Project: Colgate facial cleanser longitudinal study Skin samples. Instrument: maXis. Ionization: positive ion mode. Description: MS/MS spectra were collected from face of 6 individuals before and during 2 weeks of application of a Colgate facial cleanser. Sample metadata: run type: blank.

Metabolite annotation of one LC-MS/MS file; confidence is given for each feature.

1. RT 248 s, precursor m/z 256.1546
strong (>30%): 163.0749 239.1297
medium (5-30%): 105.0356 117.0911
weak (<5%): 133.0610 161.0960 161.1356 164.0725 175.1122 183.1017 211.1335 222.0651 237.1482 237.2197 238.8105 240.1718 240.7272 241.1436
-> Composition C13H22NO4+; not identified further. This ion alone may not settle the call. Confidence 0.95.
Peak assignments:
  117.0911 C6H13O2+ (C7H9NO2 lost)
  163.0749 C10H11O2+ (C3H11NO2 lost)

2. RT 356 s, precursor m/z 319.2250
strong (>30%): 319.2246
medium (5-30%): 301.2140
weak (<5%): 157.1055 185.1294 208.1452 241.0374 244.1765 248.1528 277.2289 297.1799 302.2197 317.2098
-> Ion C20H31O3+, likely [M+H]+ of C20H30O3; structure open. Confidence 0.91.
Peak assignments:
  301.2140 C20H29O2+ (H2O lost)
  319.2246 C20H31O3+ (precursor)

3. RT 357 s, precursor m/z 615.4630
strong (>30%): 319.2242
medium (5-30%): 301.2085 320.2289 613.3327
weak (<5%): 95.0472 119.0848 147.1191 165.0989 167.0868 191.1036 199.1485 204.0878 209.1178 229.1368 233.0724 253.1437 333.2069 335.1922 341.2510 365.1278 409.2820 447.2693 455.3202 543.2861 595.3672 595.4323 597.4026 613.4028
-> Composition C36H64NaO6+; not identified further. Confidence 0.96.

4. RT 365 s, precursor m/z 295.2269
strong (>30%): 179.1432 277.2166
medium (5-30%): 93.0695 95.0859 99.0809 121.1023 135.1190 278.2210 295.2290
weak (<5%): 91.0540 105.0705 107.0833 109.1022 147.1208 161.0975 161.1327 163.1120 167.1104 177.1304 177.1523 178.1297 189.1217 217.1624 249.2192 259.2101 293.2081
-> Tentative: FA 18:3;O (C18H30O3, [M+H]+). The places of the oxygens and of any double bond are not determined.
Peak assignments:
  91.0540 C7H7+
  93.0695 C7H9+
  95.0859 C7H11+
  99.0809 C6H11O+ (C12H20O2 lost)
  105.0705 C8H9+ (C10H22O3 lost)
  109.1022 C8H13+ (C10H18O3 lost)
  161.1327 C12H17+ (C6H14O3 lost)
  163.1120 C11H15O+ (C7H16O2 lost)
  179.1432 C12H19O+ (C6H12O2 lost)
  277.2166 C18H29O2+ (H2O lost)
  295.2290 C18H31O3+ (precursor)

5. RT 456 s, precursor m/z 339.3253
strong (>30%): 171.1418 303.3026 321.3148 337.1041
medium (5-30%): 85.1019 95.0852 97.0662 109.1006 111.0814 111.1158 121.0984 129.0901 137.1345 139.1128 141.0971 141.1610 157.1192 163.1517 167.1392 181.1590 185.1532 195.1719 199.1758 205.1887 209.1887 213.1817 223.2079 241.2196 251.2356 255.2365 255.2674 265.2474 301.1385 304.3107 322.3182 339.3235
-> Composition C22H43O2+; not identified further. Confidence 1.00.
Peak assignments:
  85.1019 C6H13+
  95.0852 C7H11+
  109.1006 C8H13+
  111.0814 C7H11O+
  111.1158 C8H15+
  129.0901 C7H13O2+
  139.1128 C9H15O+
  181.1590 C12H21O+ (C10H22O lost)
  185.1532 C11H21O2+ (C11H22 lost)
  209.1887 C14H25O+ (C8H18O lost)
  251.2356 C17H31O+ (C5H12O lost)
  255.2674 C17H35O+ (C5H8O lost)
  303.3026 C22H39+ (2 H2O lost)
  321.3148 C22H41O+ (H2O lost)
  339.3235 C22H43O2+ (precursor)

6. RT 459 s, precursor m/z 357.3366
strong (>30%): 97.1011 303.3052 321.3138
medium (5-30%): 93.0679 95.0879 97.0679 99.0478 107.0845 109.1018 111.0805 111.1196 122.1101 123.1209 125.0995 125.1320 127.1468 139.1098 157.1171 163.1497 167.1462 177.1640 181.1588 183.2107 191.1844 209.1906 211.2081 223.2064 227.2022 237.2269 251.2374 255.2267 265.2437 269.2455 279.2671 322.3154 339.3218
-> Composition C22H45O3+; not identified further. Confidence 0.90.
Chance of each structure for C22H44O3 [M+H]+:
  3-hydroxydocosanoic acid, CCCCCCCCCCCCCCCCCCCC(O)CC(=O)O, p=0.10
  9-hydroxydocosanoic acid, CCCCCCCCCCCCCC(O)CCCCCCCC(=O)O, p=0.06
  not listed, p=0.84
Peak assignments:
  97.1011 C7H13+
  107.0845 C8H11+
  109.1018 C8H13+
  111.0805 C7H11O+
  125.1320 C9H17+
  127.1468 C9H19+
  177.1640 C13H21+ (C9H24O3 lost)
  181.1588 C12H21O+ (C10H24O2 lost)
  183.2107 C13H27+ (C9H18O3 lost)
  269.2455 C17H33O2+ (C5H12O lost)
  279.2671 C19H35O+ (C3H10O2 lost)
  303.3052 C22H39+ (3 H2O lost)
  321.3138 C22H41O+ (2 H2O lost)

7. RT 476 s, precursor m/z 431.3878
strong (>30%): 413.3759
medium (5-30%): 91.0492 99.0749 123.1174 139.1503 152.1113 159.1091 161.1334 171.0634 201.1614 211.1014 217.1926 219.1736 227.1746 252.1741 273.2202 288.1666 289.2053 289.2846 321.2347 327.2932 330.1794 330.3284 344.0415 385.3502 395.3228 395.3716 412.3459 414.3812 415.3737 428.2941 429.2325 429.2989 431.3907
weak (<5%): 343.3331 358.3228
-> Composition C29H51O2+; not identified further. Confidence 0.95.
Peak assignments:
  123.1174 C9H15+
  161.1334 C12H17+
  219.1736 C15H23O+
  273.2202 C19H29O+ (C10H22O lost)
  343.3331 C25H43+ (C4H8O2 lost)
  413.3759 C29H49O+ (H2O lost)
  431.3907 C29H51O2+ (precursor)

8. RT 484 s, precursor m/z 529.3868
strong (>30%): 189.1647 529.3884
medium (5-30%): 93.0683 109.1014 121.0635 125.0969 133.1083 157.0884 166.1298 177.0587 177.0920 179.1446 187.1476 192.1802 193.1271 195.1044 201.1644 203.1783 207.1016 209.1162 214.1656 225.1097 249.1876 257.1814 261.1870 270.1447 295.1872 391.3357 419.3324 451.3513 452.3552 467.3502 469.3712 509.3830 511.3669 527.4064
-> Composition C33H53O5+; not identified further. Confidence 0.90.
Peak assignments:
  109.1014 C8H13+
  121.0635 C8H9O+
  125.0969 C8H13O+
  177.0920 C11H13O2+
  187.1476 C14H19+
  189.1647 C14H21+
  201.1644 C15H21+
  203.1783 C15H23+
  207.1016 C12H15O3+
  209.1162 C12H17O3+
  391.3357 C29H43+ (C4H10O5 lost)
  419.3324 C30H43O+ (C3H10O4 lost)
  467.3502 C31H47O3+ (C2H6O2 lost)
  529.3884 C33H53O5+ (precursor)

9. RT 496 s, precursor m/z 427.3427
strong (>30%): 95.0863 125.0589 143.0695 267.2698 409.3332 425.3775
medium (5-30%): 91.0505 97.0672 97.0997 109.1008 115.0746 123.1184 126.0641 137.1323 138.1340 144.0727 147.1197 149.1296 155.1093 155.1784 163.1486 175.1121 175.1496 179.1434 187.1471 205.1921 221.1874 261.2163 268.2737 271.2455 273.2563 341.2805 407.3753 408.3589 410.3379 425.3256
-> Ion C25H47O5+, likely [M+H]+ of C25H46O5; structure open. Confidence 0.83.
Peak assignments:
  95.0863 C7H11+
  97.0997 C7H13+
  109.1008 C8H13+
  115.0746 C6H11O2+
  125.0589 C7H9O2+
  137.1323 C10H17+
  143.0695 C7H11O3+
  155.1784 C11H23+
  163.1486 C12H19+
  175.1121 C12H15O+
  179.1434 C12H19O+
  187.1471 C14H19+
  267.2698 C18H35O+ (C7H12O4 lost)
  341.2805 C24H37O+ (CH10O4 lost)
  409.3332 C25H45O4+ (H2O lost)

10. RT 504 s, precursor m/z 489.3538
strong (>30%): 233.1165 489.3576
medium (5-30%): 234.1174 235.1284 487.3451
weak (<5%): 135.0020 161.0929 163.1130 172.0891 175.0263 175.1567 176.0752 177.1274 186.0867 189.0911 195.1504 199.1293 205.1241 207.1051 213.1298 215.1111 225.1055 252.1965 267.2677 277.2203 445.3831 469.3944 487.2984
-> Ion C28H50NaO5+, likely [M+Na]+ of C28H50O5; structure open. Confidence 0.94.
Peak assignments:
  161.0929 C9H14NaO+
  189.0911 C12H13O2+
  233.1165 C14H17O3+
  235.1284 C12H20NaO3+
  489.3576 C28H50NaO5+ (precursor)

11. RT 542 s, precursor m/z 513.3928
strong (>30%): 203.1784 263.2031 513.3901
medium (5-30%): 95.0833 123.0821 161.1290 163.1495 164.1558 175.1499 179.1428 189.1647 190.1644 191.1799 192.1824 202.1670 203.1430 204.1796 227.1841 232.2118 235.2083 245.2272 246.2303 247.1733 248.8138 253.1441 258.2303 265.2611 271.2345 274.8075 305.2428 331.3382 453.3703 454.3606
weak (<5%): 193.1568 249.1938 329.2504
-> Composition C33H53O4+; not identified further. Confidence 0.98.
Peak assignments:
  179.1428 C12H19O+
  189.1647 C14H21+
  191.1799 C14H23+
  193.1568 C13H21O+
  203.1430 C14H19O+
  203.1784 C15H23+
  245.2272 C18H29+
  253.1441 C14H21O4+
  331.3382 C24H43+ (C9H10O4 lost)
  453.3703 C31H49O2+ (C2H4O2 lost)
  513.3901 C33H53O4+ (precursor)
